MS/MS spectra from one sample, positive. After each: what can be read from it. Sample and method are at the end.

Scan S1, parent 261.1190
60.0451 3
60.0563 10
70.0658 38 C4H8N+
71.0497 6 C4H7O+
72.0814 3
95.0607 2
111.0919 2
112.0760 10 C6H10NO+
112.0869 19 C5H10N3+
113.0709 13 C5H9N2O+
114.0917 13 C6H12NO+
114.1027 2
115.0868 31 C5H11N2O+
116.0708 37 C5H10NO2+
130.0972 5 C5H12N3O+
139.0859 3
157.0969 31 C7H13N2O2+
158.0809 100 C7H12NO3+
158.0925 16 C6H12N3O2+
159.0841 7
159.0959 2
175.1188 43 C6H15N4O2+ (loss of C3H2O3)
182.0921 2
200.1023 22
217.1291 31 C8H17N4O3+ (loss of CO2)
218.1321 3
231.1077 5
243.1087 2
Assignment: C9H17N4O5+; most likely C9H16N4O5 as [M+H]+. No structure assigned. Likely class: Carboxylic acids and derivatives. Confidence 0.96. Retention time: 2.9 min.

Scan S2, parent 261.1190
60.0451 2
60.0563 10
70.0657 39 C4H8N+
71.0498 7 C4H7O+
72.0814 5 C4H10N+
95.0606 2
112.0758 11 C6H10NO+
112.0870 21 C5H10N3+
113.0710 14 C5H9N2O+
114.0912 9 C6H12NO+
114.1025 3
115.0867 34 C5H11N2O+
116.0708 33 C5H10NO2+
117.0744 2
130.0974 6 C5H12N3O+
139.0862 4 C7H11N2O+
154.0975 2
157.0968 28 C7H13N2O2+
158.0809 100 C7H12NO3+
158.0923 19 C6H12N3O2+
159.0850 9
175.1189 44 C6H15N4O2+ (loss of C3H2O3)
200.1027 20 C8H14N3O3+ (loss of CH3NO2)
201.1053 2
217.1290 35
218.1329 2
231.1079 6
243.1084 5 C9H15N4O4+ (loss of H2O)
Assignment: C9H17N4O5+; most likely C9H16N4O5 as [M+H]+. No structure assigned. Likely class: Carboxylic acids and derivatives. Confidence 0.96. Retention time: 2.9 min.

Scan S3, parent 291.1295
60.0564 11
70.0658 84 C4H8N+
71.0497 11 C4H7O+
88.0762 4 C4H10NO+
98.0603 4 C5H8NO+
98.0968 17 C6H12N+
112.0870 58 C5H10N3+
113.0709 6 C5H9N2O+
115.0869 24 C5H11N2O+
116.0708 36 C5H10NO2+
158.0919 10 C6H12N3O2+
168.0652 6 C8H10NO3+
175.1185 34 C6H15N4O2+
185.0912 5
186.0759 13 C8H12NO4+
196.0717 6 C8H10N3O3+ (loss of C2H9NO3)
198.0876 4 C8H12N3O3+ (loss of C2H7NO3)
210.0873 5 C9H12N3O3+ (loss of CH7NO3)
213.0861 9
214.0705 65 C7H10N4O4+•
215.0734 10
217.1280 4
232.0809 25 C7H12N4O5+•
256.0932 25 C10H14N3O5+ (loss of H2O + NH3)
267.8817 11
273.1189 36 C10H17N4O5+ (loss of H2O)
285.8932 4
291.1290 100 C10H19N4O6+ precursor
Assignment: C10H19N4O6+; most likely C10H18N4O6 as [M+H]+. No structure assigned. Likely class: Carboxylic acids and derivatives. Confidence 0.93. Retention time: 2.8 min.
Ranked candidates for C10H18N4O6 [M+H]+: N=C(N)NCCCC(NC(=O)CC(O)C(=O)O)C(=O)O (0.09); Argininosuccinic acid, N=C(NCCCC(N)C(=O)O)NC(CC(=O)O)C(=O)O (0.04); other (0.87)

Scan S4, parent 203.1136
60.0240 2
60.0563 22
70.0657 28 C4H8N+
71.0497 4 C4H7O+
88.0759 2 C4H10NO+
98.0606 13 C5H8NO+
100.0759 13 C5H10NO+
101.9501 4
102.0913 2
112.0871 14 C5H10N3+ (loss of C2H5NO3)
115.0868 18 C5H11N2O+ (loss of C2H4N2O2)
116.0706 36 C5H10NO2+ (loss of C2H5N3O)
125.9643 2
128.9516 2
130.0976 6 C5H12N3O+ (loss of C2H3NO2)
139.9814 4
143.0813 11 C6H11N2O2+ (loss of CH4N2O)
144.0654 84 C6H10NO3+ (loss of CH5N3)
145.0686 8
157.1074 3
158.0920 34 C6H12N3O2+ (loss of CH3NO)
159.0939 2
161.0924 6 C6H13N2O3+ (loss of CH2N2)
175.1187 72 C6H15N4O2+ (loss of CO)
176.1216 4
181.9507 2
186.0871 15 C7H12N3O3+ (loss of NH3)
203.1135 100 C7H15N4O3+ precursor
Assignment: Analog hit: C4:0 N-Acyl Arginine | CCCC(=O)NC(CCCN=C(N)N)C(=O)O | [M+H]+ | delta -42.0470 | -C3H6. That gives C7H14N4O3 ([M+H]+). Treat the relationship as a lead only. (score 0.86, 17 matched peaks). Retention time: 2.9 min.

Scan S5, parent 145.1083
56.9655 2
57.0343 1
60.0563 12
79.0183 13
81.0149 2
81.0703 3
84.9602 11
85.0289 2
86.0605 100 C4H8NO+ (loss of CH5N3)
87.0638 5
88.0235 11
90.0199 1
100.0760 10
100.1122 3
102.9706 2
103.0868 1
120.0237 1
121.9661 3
122.0194 2
128.0818 34 C5H10N3O+ (loss of NH3)
129.0851 2
145.1082 30 C5H13N4O+ precursor
Assignment: C5H13N4O+; most likely C5H12N4O as [M+H]+. No structure assigned. Confidence 1.00. Retention time: 2.8 min.
Ranked candidates for C5H12N4O [M+H]+: 4-guanidinobutanamide, NC(=O)CCCN=C(N)N (0.47); 4-(hydrazinylmethylideneamino)butanamide, NN=CNCCCC(N)=O (0.06); N-[3-(diaminomethylideneamino)propyl]formamide, NC(N)=NCCCNC=O (0.04); other (0.43)

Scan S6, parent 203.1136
60.0563 18
70.0658 16 C4H8N+
71.0498 2 C4H7O+
72.9832 1
88.0764 1 C4H10NO+
98.0604 11 C5H8NO+
100.0760 9 C5H10NO+
100.9295 1
112.0875 12 C5H10N3+ (loss of C2H5NO3)
113.0709 1 C5H9N2O+ (loss of C2H6N2O2)
115.0869 12 C5H11N2O+ (loss of C2H4N2O2)
116.0708 26 C5H10NO2+ (loss of C2H5N3O)
130.0975 6 C5H12N3O+ (loss of C2H3NO2)
139.9815 2
143.0811 7 C6H11N2O2+ (loss of CH4N2O)
144.0653 70 C6H10NO3+ (loss of CH5N3)
145.0684 3
157.1080 2 C6H13N4O+ (loss of CH2O2)
158.0921 32 C6H12N3O2+ (loss of CH3NO)
159.0957 2
161.0924 5 C6H13N2O3+ (loss of CH2N2)
175.1187 62 C6H15N4O2+ (loss of CO)
176.1222 3
181.9128 1
186.0871 18 C7H12N3O3+ (loss of NH3)
203.1135 100 C7H15N4O3+ precursor
Assignment: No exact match. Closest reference: C4:0 N-Acyl Arginine, CCCC(=O)NC(CCCN=C(N)N)C(=O)O ([M+H]+ 245.1608), shifted by -42.0470 (-C3H6). Likely C7H14N4O3, observed as [M+H]+. The formula is firmer than the structure. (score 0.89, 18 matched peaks). Retention time: 2.8 min.

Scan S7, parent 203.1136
60.0563 18
70.0657 18 C4H8N+
85.9156 1
88.0760 2
98.0602 12 C5H8NO+
100.0759 11 C5H10NO+
101.9502 6
102.0913 2
105.9351 1
112.0870 14 C5H10N3+ (loss of C2H5NO3)
115.0865 15 C5H11N2O+ (loss of C2H4N2O2)
116.0707 27 C5H10NO2+ (loss of C2H5N3O)
128.9509 2
130.0974 6 C5H12N3O+ (loss of C2H3NO2)
137.9862 2
139.9817 15
143.0811 7 C6H11N2O2+ (loss of CH4N2O)
144.0652 71 C6H10NO3+ (loss of CH5N3)
145.0686 7
157.1078 2
158.0921 36 C6H12N3O2+ (loss of CH3NO)
159.0954 2
161.0923 9 C6H13N2O3+ (loss of CH2N2)
163.9398 3
175.1185 68 C6H15N4O2+ (loss of CO)
176.1216 7
186.0873 17 C7H12N3O3+ (loss of NH3)
203.1134 100 C7H15N4O3+ precursor
Assignment: The ion is C7H15N4O3+. Likely class: Carboxylic acids and derivatives. Confidence 1.00. Retention time: 2.9 min.

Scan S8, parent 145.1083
60.0563 16
81.0704 2
84.9601 9
85.0291 3
86.0605 100 C4H8NO+ (loss of CH5N3)
87.0639 5
99.0443 1
100.0760 9
100.1124 3
102.9704 2
118.0654 2
121.9663 4
122.0195 2
128.0818 35 C5H10N3O+ (loss of NH3)
129.0854 1
145.1082 34 C5H13N4O+ precursor
Assignment: C5H13N4O+; most likely C5H12N4O as [M+H]+. No structure assigned. Confidence 1.00. Retention time: 2.8 min.
Ranked candidates for C5H12N4O [M+H]+: 4-guanidinobutanamide, NC(=O)CCCN=C(N)N (0.47); 4-(hydrazinylmethylideneamino)butanamide, NN=CNCCCC(N)=O (0.06); N-[3-(diaminomethylideneamino)propyl]formamide, NC(N)=NCCCNC=O (0.04); other (0.43)

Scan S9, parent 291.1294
60.0564 13
70.0657 37 C4H8N+
71.0497 8 C4H7O+
95.0606 10 C5H7N2+
112.0869 28 C5H10N3+
113.0711 2
115.0869 10 C5H11N2O+
116.0343 3
116.0708 17 C5H10NO2+
130.0972 7 C5H12N3O+
134.0446 6 C4H8NO4+
140.0812 6 C6H10N3O+
158.0919 10 C6H12N3O2+
168.0650 4
175.1186 100 C6H15N4O2+
176.1212 7
186.0754 6
195.0757 6
196.0594 6
213.0865 8
214.0701 24 C7H10N4O4+•
228.0971 3
232.0811 24
233.0837 2
238.0819 13 C10H12N3O4+ (loss of 2 H2O + NH3)
256.0915 14
273.1181 6
291.1290 58 C10H19N4O6+ precursor
Assignment: C10H19N4O6+; most likely C10H18N4O6 as [M+H]+. No structure assigned. Likely class: Carboxylic acids and derivatives. Confidence 0.98. Retention time: 2.9 min.

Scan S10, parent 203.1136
60.0564 21
70.0658 23 C4H8N+
71.0498 3 C4H7O+
72.0449 1
72.0812 2 C4H10N+
74.0243 1 C2H4NO2+
88.0760 2 C4H10NO+
97.0764 1 C5H9N2+
98.0605 16 C5H8NO+
100.0759 11 C5H10NO+
112.0870 15 C5H10N3+ (loss of C2H5NO3)
115.0868 15 C5H11N2O+ (loss of C2H4N2O2)
116.0709 29 C5H10NO2+ (loss of C2H5N3O)
117.0746 1
125.0587 1
130.0979 8 C5H12N3O+ (loss of C2H3NO2)
139.9818 5
143.0815 10 C6H11N2O2+ (loss of CH4N2O)
144.0653 84 C6H10NO3+ (loss of CH5N3)
145.0687 8
157.1084 3 C6H13N4O+ (loss of CH2O2)
158.0921 34 C6H12N3O2+ (loss of CH3NO)
161.0918 9 C6H13N2O3+ (loss of CH2N2)
175.1187 71 C6H15N4O2+ (loss of CO)
176.1216 5
186.0870 16 C7H12N3O3+ (loss of NH3)
203.1134 100 C7H15N4O3+ precursor
Assignment: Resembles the [M+H]+ spectrum of C4:0 N-Acyl Arginine (CCCC(=O)NC(CCCN=C(N)N)C(=O)O, m/z 245.1608); the precursor differs by -C3H6. Ion C7H15N4O3+, neutral C7H14N4O3. The formula is firmer than the structure. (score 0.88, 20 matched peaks). Retention time: 2.8 min.

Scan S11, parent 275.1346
60.0565 6
70.0658 100 C4H8N+
72.0814 5 C4H10N+
86.9130 3
112.0390 4 C5H6NO2+
112.0870 50 C5H10N3+
114.1029 28 C5H12N3+
115.0867 4 C5H11N2O+
116.0705 5 C5H10NO2+
126.0915 5 C7H12NO+
128.0699 4
136.0752 8 C8H10NO+
150.1020 20 C8H12N3+
151.0860 3
153.1021 51 C8H13N2O+
154.0861 78 C8H12NO2+
168.1123 5
173.0919 7 C7H13N2O3+
174.0756 31
175.1187 36 C6H15N4O2+
178.0978 5 C9H12N3O+ (loss of CH7NO4)
185.1392 49
186.1415 4
196.1078 7 C9H14N3O2+ (loss of CH5NO3)
213.1348 23 C9H17N4O2+ (loss of CH2O3)
231.1073 6
233.1239 12
257.1237 34
Assignment: C10H19N4O5+; most likely C10H18N4O5 as [M+H]+. No structure assigned. Likely class: Carboxylic acids and derivatives. Confidence 0.93. Retention time: 2.8 min.

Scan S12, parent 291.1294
60.0562 6
70.0658 99 C4H8N+
71.0497 20 C4H7O+
88.0761 6 C4H10NO+
98.0966 13 C6H12N+
112.0870 55 C5H10N3+
113.0709 11 C5H9N2O+
114.1022 5 C5H12N3+
115.0870 28 C5H11N2O+
116.0705 37 C5H10NO2+
130.0972 5 C5H12N3O+
158.0919 7 C6H12N3O2+
168.0650 7
175.1187 30 C6H15N4O2+
185.0913 5
186.0754 7
196.0721 5 C8H10N3O3+ (loss of C2H9NO3)
198.0869 5 C8H12N3O3+ (loss of C2H7NO3)
210.0871 7 C9H12N3O3+ (loss of CH7NO3)
213.0870 6 C9H13N2O4+ (loss of CH6N2O2)
214.0705 84 C7H10N4O4+•
232.0817 22 C9H14NO6+ (loss of CH5N3)
256.0917 21
261.1180 5
267.8819 11
273.1188 34 C10H17N4O5+ (loss of H2O)
285.8927 6
291.1290 100 C10H19N4O6+ precursor
Assignment: C10H19N4O6+; most likely C10H18N4O6 as [M+H]+. No structure assigned. Likely class: Carboxylic acids and derivatives. Confidence 0.94. Retention time: 2.8 min.
Ranked candidates for C10H18N4O6 [M+H]+: N=C(N)NCCCC(NC(=O)CC(O)C(=O)O)C(=O)O (0.09); Argininosuccinic acid, N=C(NCCCC(N)C(=O)O)NC(CC(=O)O)C(=O)O (0.04); other (0.87)

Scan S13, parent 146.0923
60.0563 10
69.0341 1
70.0657 1
84.9600 1
86.0604 28 C4H8NO+ (loss of CH4N2O)
87.0444 38 C4H7O2+ from *CCCC(=O)O
88.0478 2
100.0758 1
104.0708 15 C4H10NO2+ (loss of CH2N2)
105.0743 1
111.0554 4 C5H7N2O+ (loss of H2O + NH3)
128.0817 13 C5H10N3O+ (loss of H2O)
129.0656 4 C5H9N2O2+ (loss of NH3)
129.0854 1
130.0974 1
146.0920 100 C5H12N3O2+ precursor
Assignment: Putatively 4-guanidinobutanoic acid (C5H11N3O2, [M+H]+): O=C(O)CCCNC(=N)N Regioisomers cannot be ruled out by MS2. Belongs to Organic acids and derivatives > Carboxylic acids and derivatives. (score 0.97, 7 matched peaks). Retention time: 2.9 min.

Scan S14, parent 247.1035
60.0563 29
70.0657 46 C4H8N+
71.0498 6 C4H7O+
72.0813 4 C4H10N+
74.0242 4
88.0761 6 C4H10NO+
98.0604 25 C5H8NO+
100.0760 16 C5H10NO+
112.0871 25 C5H10N3+
113.0711 3
115.0866 20 C5H11N2O+
116.0707 53 C5H10NO2+
117.0741 3
118.0863 23 C5H12NO2+
130.0974 23 C5H12N3O+
143.0814 8 C6H11N2O2+
144.0652 100 C6H10NO3+
145.0689 7
157.1080 4 C6H13N4O+ (loss of C2H2O4)
158.0921 36 C6H12N3O2+ (loss of C2H3NO3)
159.0951 2
161.0920 4 C6H13N2O3+ (loss of C2H2N2O2)
175.1186 59 C6H15N4O2+ (loss of C2O3)
176.1228 5
186.0870 8 C7H12N3O3+ (loss of CH3NO2)
203.1133 28
204.1168 3
231.1078 9
Assignment: C8H15N4O5+; most likely C8H14N4O5 as [M+H]+. No structure assigned. Likely class: Carboxylic acids and derivatives. Confidence 0.98. Retention time: 2.9 min.
Ranked candidates for C8H14N4O5 [M+H]+: 5-carbamimidamido-2-(oxaloamino)pentanoic acid, N=C(N)NCCCC(NC(=O)C(=O)O)C(=O)O (0.41); other (0.59)

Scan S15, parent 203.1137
60.0563 18
70.0657 22 C4H8N+
71.0495 2 C4H7O+
88.0761 2 C4H10NO+
92.0398 1
98.0604 14 C5H8NO+
100.0760 9 C5H10NO+
112.0871 10 C5H10N3+ (loss of C2H5NO3)
115.0867 15 C5H11N2O+ (loss of C2H4N2O2)
116.0707 30 C5H10NO2+ (loss of C2H5N3O)
121.0246 1
130.0973 6 C5H12N3O+ (loss of C2H3NO2)
140.0809 1
143.0812 8 C6H11N2O2+ (loss of CH4N2O)
144.0653 79 C6H10NO3+ (loss of CH5N3)
145.0691 3
157.1072 2
158.0921 36 C6H12N3O2+ (loss of CH3NO)
161.0916 9 C6H13N2O3+ (loss of CH2N2)
175.1187 65 C6H15N4O2+ (loss of CO)
176.1214 5
186.0870 17 C7H12N3O3+ (loss of NH3)
203.1135 100 C7H15N4O3+ precursor
Assignment: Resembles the [M+H]+ spectrum of C4:0 N-Acyl Arginine (CCCC(=O)NC(CCCN=C(N)N)C(=O)O, m/z 245.1608); the precursor differs by -C3H6. That gives C7H14N4O3 ([M+H]+). The formula is firmer than the structure. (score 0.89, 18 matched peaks). Retention time: 2.8 min.

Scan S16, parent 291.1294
60.0564 16
70.0658 52 C4H8N+
71.0498 11
95.0608 10 C5H7N2+
112.0872 36 C5H10N3+
114.1026 3
115.0867 17
116.0343 8
116.0708 22 C5H10NO2+
130.0973 8
134.0445 7
158.0928 12 C6H12N3O2+
168.0653 8
175.1187 100 C6H15N4O2+
176.1231 5
186.0759 8
196.0597 4
210.0869 4
213.0867 8 C9H13N2O4+ (loss of CH6N2O2)
214.0709 22 C9H12NO5+ (loss of CH7N3O)
215.0742 3
228.0974 7 C9H14N3O4+ (loss of CH5NO2)
232.0810 28 C7H12N4O5+•
238.0819 14 C10H12N3O4+ (loss of 2 H2O + NH3)
256.0923 13 C10H14N3O5+ (loss of H2O + NH3)
267.8834 3
273.1188 10 C10H17N4O5+ (loss of H2O)
291.1291 49 C10H19N4O6+ precursor
Assignment: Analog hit: 5-carbamimidamido-2-(3-carboxypropanoylamino)pentanoic acid | N=C(N)NCCCC(NC(=O)CCC(=O)O)C(=O)O | [M+H]+ | delta +15.9949 | +O. That gives C10H18N4O6 ([M+H]+). The scaffold is a hypothesis. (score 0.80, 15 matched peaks). Retention time: 2.9 min.

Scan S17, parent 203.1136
60.0564 21
70.0657 20 C4H8N+
72.0814 3 C4H10N+
98.0605 13 C5H8NO+
100.0758 11 C5H10NO+
101.9503 14
102.0915 3
112.0871 16 C5H10N3+ (loss of C2H5NO3)
115.0868 13 C5H11N2O+ (loss of C2H4N2O2)
116.0707 31 C5H10NO2+ (loss of C2H5N3O)
119.9603 6
128.9506 3
130.0974 3 C5H12N3O+ (loss of C2H3NO2)
139.9820 23
143.0814 7 C6H11N2O2+ (loss of CH4N2O)
144.0653 82 C6H10NO3+ (loss of CH5N3)
145.0689 6
149.0235 3
153.9556 2
157.1086 3 C6H13N4O+ (loss of CH2O2)
158.0922 31 C6H12N3O2+ (loss of CH3NO)
161.0916 8 C6H13N2O3+ (loss of CH2N2)
163.9401 3
175.1187 76 C6H15N4O2+ (loss of CO)
176.1219 3
181.9502 3
186.0874 16 C7H12N3O3+ (loss of NH3)
203.1135 100 C7H15N4O3+ precursor
Assignment: Level 3: related to the [M+H]+ ion of C4:0 N-Acyl Arginine, CCCC(=O)NC(CCCN=C(N)N)C(=O)O, with -C3H6 (-42.0470 Da). Likely C7H14N4O3, observed as [M+H]+. Treat the relationship as a lead only. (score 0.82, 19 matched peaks) Co-elutes with S14, which gives this ion as a fragment: possibly formed in the source. Retention time: 2.9 min.

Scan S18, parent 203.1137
60.0563 22
70.0657 22 C4H8N+
71.0499 2 C4H7O+
72.0815 1 C4H10N+
88.0762 2 C4H10NO+
98.0603 14 C5H8NO+
99.9840 1
100.0760 11 C5H10NO+
112.0872 15 C5H10N3+ (loss of C2H5NO3)
114.1025 1 C5H12N3+ (loss of C2H3NO3)
115.0867 19 C5H11N2O+ (loss of C2H4N2O2)
116.0707 39 C5H10NO2+ (loss of C2H5N3O)
130.0973 8 C5H12N3O+ (loss of C2H3NO2)
143.0813 7 C6H11N2O2+ (loss of CH4N2O)
144.0653 82 C6H10NO3+ (loss of CH5N3)
145.0688 8
157.1084 2 C6H13N4O+ (loss of CH2O2)
158.0923 35 C6H12N3O2+ (loss of CH3NO)
159.0945 1
161.0921 10 C6H13N2O3+ (loss of CH2N2)
163.9407 1
175.1186 84 C6H15N4O2+ (loss of CO)
176.1219 7
186.0872 16 C7H12N3O3+ (loss of NH3)
187.0896 2
203.1135 100 C7H15N4O3+ precursor
Assignment: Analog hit: C4:0 N-Acyl Arginine | CCCC(=O)NC(CCCN=C(N)N)C(=O)O | [M+H]+ | delta -42.0470 | -C3H6. Ion C7H15N4O3+, neutral C7H14N4O3. The formula is firmer than the structure. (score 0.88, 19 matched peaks). Retention time: 2.8 min.

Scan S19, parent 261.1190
60.0452 4
60.0563 13
70.0658 46 C4H8N+
71.0497 3
112.0757 11 C6H10NO+
112.0872 27 C5H10N3+
113.0709 12 C5H9N2O+
114.0912 9 C6H12NO+
115.0867 34 C5H11N2O+
116.0707 38 C5H10NO2+
117.0742 3
118.0861 12 C5H12NO2+
130.0976 10 C5H12N3O+
139.0868 3
140.0703 3
146.0922 4
157.0966 28 C7H13N2O2+
158.0809 100 C7H12NO3+
158.0925 23 C6H12N3O2+
159.0840 11
172.0606 3
175.1189 54 C6H15N4O2+ (loss of C3H2O3)
200.1028 22 C8H14N3O3+ (loss of CH3NO2)
201.1058 3
217.1292 39 C8H17N4O3+ (loss of CO2)
218.1324 2
231.1082 16
243.1088 3
Assignment: C9H17N4O5+; most likely C9H16N4O5 as [M+H]+. No structure assigned. Likely class: Carboxylic acids and derivatives. Confidence 0.97. Retention time: 2.9 min.

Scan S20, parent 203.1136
60.0563 20
70.0657 22 C4H8N+
71.0499 2 C4H7O+
72.0815 1 C4H10N+
88.0763 4 C4H10NO+
97.0766 2 C5H9N2+
98.0603 11 C5H8NO+
100.0758 13 C5H10NO+
112.0870 13 C5H10N3+ (loss of C2H5NO3)
113.0712 4 C5H9N2O+ (loss of C2H6N2O2)
115.0867 15 C5H11N2O+ (loss of C2H4N2O2)
116.0706 33 C5H10NO2+ (loss of C2H5N3O)
117.0740 2
130.0974 10 C5H12N3O+ (loss of C2H3NO2)
139.9819 7
143.0812 8 C6H11N2O2+ (loss of CH4N2O)
144.0652 86 C6H10NO3+ (loss of CH5N3)
145.0687 7
149.0234 2
157.1077 2
158.0921 35 C6H12N3O2+ (loss of CH3NO)
159.0951 2
161.0918 8 C6H13N2O3+ (loss of CH2N2)
163.9399 2
175.1186 77 C6H15N4O2+ (loss of CO)
176.1217 2
186.0874 15 C7H12N3O3+ (loss of NH3)
203.1134 100 C7H15N4O3+ precursor
Assignment: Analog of C4:0 N-Acyl Arginine (CCCC(=O)NC(CCCN=C(N)N)C(=O)O); mass difference -42.0470, -C3H6. So [M+H]+ of C7H14N4O3. The formula is firmer than the structure. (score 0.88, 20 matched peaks) May be an in-source fragment of S14. Retention time: 2.8 min.

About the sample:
Mass spectrometer: Q Exactive
Preparation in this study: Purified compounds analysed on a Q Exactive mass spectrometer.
Run type: standard
Method: Q Exactive
Title: Theonella swinhoei standards
Accession: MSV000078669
